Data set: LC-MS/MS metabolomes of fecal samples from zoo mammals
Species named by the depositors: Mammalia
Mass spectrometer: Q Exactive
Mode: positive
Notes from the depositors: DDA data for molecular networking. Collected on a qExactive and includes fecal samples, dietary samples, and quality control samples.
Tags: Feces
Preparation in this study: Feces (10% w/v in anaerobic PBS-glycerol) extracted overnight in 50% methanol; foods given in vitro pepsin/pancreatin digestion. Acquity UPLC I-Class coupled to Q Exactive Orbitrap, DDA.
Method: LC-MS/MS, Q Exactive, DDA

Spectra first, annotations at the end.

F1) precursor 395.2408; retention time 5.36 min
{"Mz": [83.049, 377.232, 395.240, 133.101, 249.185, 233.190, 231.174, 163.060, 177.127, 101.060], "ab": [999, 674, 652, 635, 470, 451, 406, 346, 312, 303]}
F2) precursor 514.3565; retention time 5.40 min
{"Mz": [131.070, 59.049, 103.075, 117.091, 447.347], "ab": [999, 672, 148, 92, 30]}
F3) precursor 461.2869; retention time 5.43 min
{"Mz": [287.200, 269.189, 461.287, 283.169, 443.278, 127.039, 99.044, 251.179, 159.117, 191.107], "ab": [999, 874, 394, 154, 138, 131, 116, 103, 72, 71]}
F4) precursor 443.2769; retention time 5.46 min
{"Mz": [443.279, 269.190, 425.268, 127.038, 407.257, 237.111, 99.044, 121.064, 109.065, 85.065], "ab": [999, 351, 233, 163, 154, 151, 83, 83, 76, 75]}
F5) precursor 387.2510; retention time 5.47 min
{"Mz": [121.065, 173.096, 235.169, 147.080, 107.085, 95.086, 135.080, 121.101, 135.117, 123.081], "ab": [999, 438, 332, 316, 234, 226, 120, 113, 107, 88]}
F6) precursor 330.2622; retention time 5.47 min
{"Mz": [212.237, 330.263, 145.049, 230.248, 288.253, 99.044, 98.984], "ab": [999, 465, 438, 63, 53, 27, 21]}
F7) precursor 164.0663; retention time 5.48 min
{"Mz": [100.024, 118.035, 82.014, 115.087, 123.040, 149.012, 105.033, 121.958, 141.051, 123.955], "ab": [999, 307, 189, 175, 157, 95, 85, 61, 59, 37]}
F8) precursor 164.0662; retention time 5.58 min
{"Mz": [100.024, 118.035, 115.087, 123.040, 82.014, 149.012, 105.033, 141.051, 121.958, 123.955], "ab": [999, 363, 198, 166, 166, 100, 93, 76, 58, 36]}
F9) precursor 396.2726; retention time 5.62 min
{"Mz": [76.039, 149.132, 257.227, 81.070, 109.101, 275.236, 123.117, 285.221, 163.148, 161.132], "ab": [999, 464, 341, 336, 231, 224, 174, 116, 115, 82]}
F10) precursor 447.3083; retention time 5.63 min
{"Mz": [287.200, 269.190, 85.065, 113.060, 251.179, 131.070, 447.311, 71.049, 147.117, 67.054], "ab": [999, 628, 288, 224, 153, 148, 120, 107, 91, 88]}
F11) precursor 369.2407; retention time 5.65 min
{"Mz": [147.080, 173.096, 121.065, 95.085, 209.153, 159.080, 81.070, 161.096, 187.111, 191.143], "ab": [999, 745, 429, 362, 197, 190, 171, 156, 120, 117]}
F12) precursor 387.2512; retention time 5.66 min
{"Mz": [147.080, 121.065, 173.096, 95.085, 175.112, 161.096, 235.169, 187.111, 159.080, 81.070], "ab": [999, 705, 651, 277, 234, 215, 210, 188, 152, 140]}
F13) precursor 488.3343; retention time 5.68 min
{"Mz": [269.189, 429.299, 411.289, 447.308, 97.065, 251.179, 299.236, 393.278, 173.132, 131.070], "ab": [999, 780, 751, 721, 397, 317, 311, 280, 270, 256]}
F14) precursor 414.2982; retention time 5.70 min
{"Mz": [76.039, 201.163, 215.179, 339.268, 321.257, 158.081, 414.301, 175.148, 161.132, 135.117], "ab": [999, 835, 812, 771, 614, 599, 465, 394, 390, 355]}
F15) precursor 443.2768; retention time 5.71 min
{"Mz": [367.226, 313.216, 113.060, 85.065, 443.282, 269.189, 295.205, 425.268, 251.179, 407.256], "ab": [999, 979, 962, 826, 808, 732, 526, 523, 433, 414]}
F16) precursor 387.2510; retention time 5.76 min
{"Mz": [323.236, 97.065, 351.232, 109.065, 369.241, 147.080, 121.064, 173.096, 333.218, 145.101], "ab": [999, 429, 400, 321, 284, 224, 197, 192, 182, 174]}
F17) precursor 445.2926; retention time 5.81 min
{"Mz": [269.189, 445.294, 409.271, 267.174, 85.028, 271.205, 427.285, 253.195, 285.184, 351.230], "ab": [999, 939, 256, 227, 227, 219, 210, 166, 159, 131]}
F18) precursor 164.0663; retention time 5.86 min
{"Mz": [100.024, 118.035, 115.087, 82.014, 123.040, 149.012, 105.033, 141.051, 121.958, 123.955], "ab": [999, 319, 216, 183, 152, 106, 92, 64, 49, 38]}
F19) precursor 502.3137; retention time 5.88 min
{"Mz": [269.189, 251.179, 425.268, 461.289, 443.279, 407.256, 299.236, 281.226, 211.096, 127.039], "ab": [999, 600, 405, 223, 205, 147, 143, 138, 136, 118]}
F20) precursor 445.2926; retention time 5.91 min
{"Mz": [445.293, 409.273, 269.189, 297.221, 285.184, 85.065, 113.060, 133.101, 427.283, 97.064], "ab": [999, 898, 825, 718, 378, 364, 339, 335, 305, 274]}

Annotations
F1 (395.2408): No confident match or formula.
F2 (514.3565): Likely formula C24H48O10 ([M+NH4]+, ion C24H52NO10+). Confidence 0.98.
Assigned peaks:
- 59.049 = C3H7O+
- 103.075 = C5H11O2+
- 117.091 = C6H13O2+
- 131.070 = C6H11O3+
Chance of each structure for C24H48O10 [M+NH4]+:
- CC(O)COC(C)COC(C)COC(C)COC(C)COC(C)COC(C)COC(C)C(=O)O (in silico): 16%
- CC(O)COC(C)COC(C)COC(C)C(=O)OC(C)COC(C)COC(C)COC(C)CO: 8%
- CC(O)COC(C)COC(C)COC(C)COC(C)COC(C)COC(C)COCCC(=O)O: 4%
- not listed: 72%
F3 (461.2869): Composition C27H41O6+; not identified further. Confidence 0.99.
Assigned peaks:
- 99.044 = C5H7O2+
- 127.039 = C6H7O3+
- 159.117 = C12H15+
- 191.107 = C12H15O2+
- 251.179 = C19H23+
- 269.189 = C19H25O+
- 283.169 = C19H23O2+
- 287.200 = C19H27O2+
- 443.278 = C27H39O5+ (loss of H2O)
- 461.287 = C27H41O6+ precursor
F4 (443.2769): Composition C27H39O5+; not identified further.
Assigned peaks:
- 85.065 = C5H9O+
- 99.044 = C5H7O2+
- 109.065 = C7H9O+
- 121.064 = C8H9O+
- 127.038 = C6H7O3+
- 237.111 = C13H17O4+
- 269.190 = C19H25O+
- 407.257 = C27H35O3+ (loss of 2 H2O)
- 425.268 = C27H37O4+ (loss of H2O)
- 443.279 = C27H39O5+ precursor
F5 (387.2510): Composition C24H35O4+; not identified further. Confidence 1.00.
Assigned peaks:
- 95.086 = C7H11+
- 107.085 = C8H11+
- 121.065 = C8H9O+
- 121.101 = C9H13+
- 123.081 = C8H11O+
- 135.080 = C9H11O+
- 135.117 = C10H15+
- 147.080 = C10H11O+
- 173.096 = C12H13O+
- 235.169 = C15H23O2+
F6 (330.2622): Likely formula C18H35NO4 ([M+H]+, ion C18H36NO4+). Confidence 0.97.
Assigned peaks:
- 145.049 = C6H9O4+
- 212.237 = C14H30N+
- 230.248 = C14H32NO+
- 288.253 = C16H34NO3+ (loss of C2H2O)
- 330.263 = C18H36NO4+ precursor
F7 (164.0663): No annotation.
F8 (164.0662): No annotation.
F9 (396.2726): Likely formula C22H37NO5 ([M+H]+, ion C22H38NO5+).
Assigned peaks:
- 76.039 = C2H6NO2+
- 81.070 = C6H9+
- 109.101 = C8H13+
- 123.117 = C9H15+
- 149.132 = C11H17+
- 161.132 = C12H17+
- 163.148 = C12H19+
- 257.227 = C19H29+
- 275.236 = C19H31O+
- 285.221 = C20H29O+
F10 (447.3083): Composition C27H43O5+; not identified further. Class: Steroids and steroid derivatives.
Assigned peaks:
- 67.054 = C5H7+
- 71.049 = C4H7O+
- 85.065 = C5H9O+
- 113.060 = C6H9O2+
- 131.070 = C6H11O3+
- 147.117 = C11H15+
- 269.190 = C19H25O+
- 287.200 = C19H27O2+
- 447.311 = C27H43O5+ precursor
F11 (369.2407): Composition C24H33O3+; not identified further.
Assigned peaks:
- 81.070 = C6H9+
- 95.085 = C7H11+
- 121.065 = C8H9O+
- 147.080 = C10H11O+
- 159.080 = C11H11O+
- 161.096 = C11H13O+
- 173.096 = C12H13O+
- 187.111 = C13H15O+
- 191.143 = C13H19O+
- 209.153 = C13H21O2+
Chance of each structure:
- 3-Oxochola-1,4,6-trien-24-oic acid, CC(CCC(=O)O)C1CCC2C3C=CC4=CC(=O)C=CC4(C)C3CCC12C as [M+H]+: 17%
- 7alpha-Hydroxy-3-oxochola-1,4-dien-24-oic Acid, CC(CCC(=O)O)C1CCC2C3C(O)CC4=CC(=O)C=CC4(C)C3CCC12C as [M+H-H2O]+: 12%
- not listed: 71%
F12 (387.2512): Likely formula C24H34O4 ([M+H]+, ion C24H35O4+). Confidence 0.98.
Assigned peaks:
- 81.070 = C6H9+
- 95.085 = C7H11+
- 121.065 = C8H9O+
- 147.080 = C10H11O+
- 159.080 = C11H11O+
- 161.096 = C11H13O+
- 173.096 = C12H13O+
- 175.112 = C12H15O+
- 187.111 = C13H15O+
- 235.169 = C15H23O2+
Chance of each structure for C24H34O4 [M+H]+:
- 7alpha-Hydroxy-3-oxochola-1,4-dien-24-oic Acid, CC(CCC(=O)O)C1CCC2C3C(O)CC4=CC(=O)C=CC4(C)C3CCC12C: 18%
- CC12C=CC(=O)C=C1CCC1C2CCC2(C)C(C(CO)CCC(=O)O)CCC12: 6%
- not listed: 76%
F13 (488.3343): Composition C29H46NO5+; not identified further. Confidence 0.96.
Assigned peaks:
- 97.065 = C6H9O+
- 131.070 = C6H11O3+
- 173.132 = C13H17+
- 251.179 = C19H23+
- 269.189 = C19H25O+
- 299.236 = C21H31O+
- 393.278 = C27H37O2+ (loss of C2H9NO3)
- 411.289 = C27H39O3+ (loss of C2H7NO2)
- 429.299 = C27H41O4+ (loss of C2H5NO)
F14 (414.2982): Composition C26H40NO3+; not identified further.
Assigned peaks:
- 76.039 = C2H6NO2+
- 135.117 = C10H15+
- 158.081 = C7H12NO3+
- 161.132 = C12H17+
- 175.148 = C13H19+
- 201.163 = C15H21+
- 215.179 = C16H23+
- 321.257 = C24H33+ (loss of C2H7NO3)
- 339.268 = C24H35O+ (loss of C2H5NO2)
- 414.301 = C26H40NO3+ precursor
F15 (443.2768): No annotation.
F16 (387.2510): Composition C24H35O4+; not identified further.
Assigned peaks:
- 97.065 = C6H9O+
- 109.065 = C7H9O+
- 121.064 = C8H9O+
- 145.101 = C11H13+
- 147.080 = C10H11O+
- 173.096 = C12H13O+
- 323.236 = C23H31O+ (loss of CH2O2 + H2O)
- 351.232 = C24H31O2+ (loss of 2 H2O)
- 369.241 = C24H33O3+ (loss of H2O)
F17 (445.2926): Composition C27H41O5+; not identified further. Confidence 0.99.
Assigned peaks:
- 85.028 = C4H5O2+
- 253.195 = C19H25+
- 267.174 = C19H23O+
- 269.189 = C19H25O+
- 271.205 = C19H27O+
- 285.184 = C19H25O2+
- 351.230 = C24H31O2+ (loss of C3H10O3)
- 427.285 = C27H39O4+ (loss of H2O)
- 445.294 = C27H41O5+ precursor
F18 (164.0663): No confident match or formula.
F19 (502.3137): Composition C29H44NO6+; not identified further.
Assigned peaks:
- 127.039 = C6H7O3+
- 211.096 = C11H15O4+
- 251.179 = C19H23+
- 269.189 = C19H25O+
- 281.226 = C21H29+
- 299.236 = C21H31O+
- 407.256 = C27H35O3+ (loss of C2H9NO3)
- 425.268 = C27H37O4+ (loss of C2H7NO2)
- 443.279 = C27H39O5+ (loss of C2H5NO)
- 461.289 = C27H41O6+ (loss of C2H3N)
F20 (445.2926): Composition C27H41O5+; not identified further. Confidence 1.00.
Assigned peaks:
- 85.065 = C5H9O+
- 97.064 = C6H9O+
- 113.060 = C6H9O2+
- 133.101 = C10H13+
- 269.189 = C19H25O+
- 285.184 = C19H25O2+
- 297.221 = C21H29O+
- 409.273 = C27H37O3+ (loss of 2 H2O)
- 427.283 = C27H39O4+ (loss of H2O)
- 445.293 = C27H41O5+ precursor
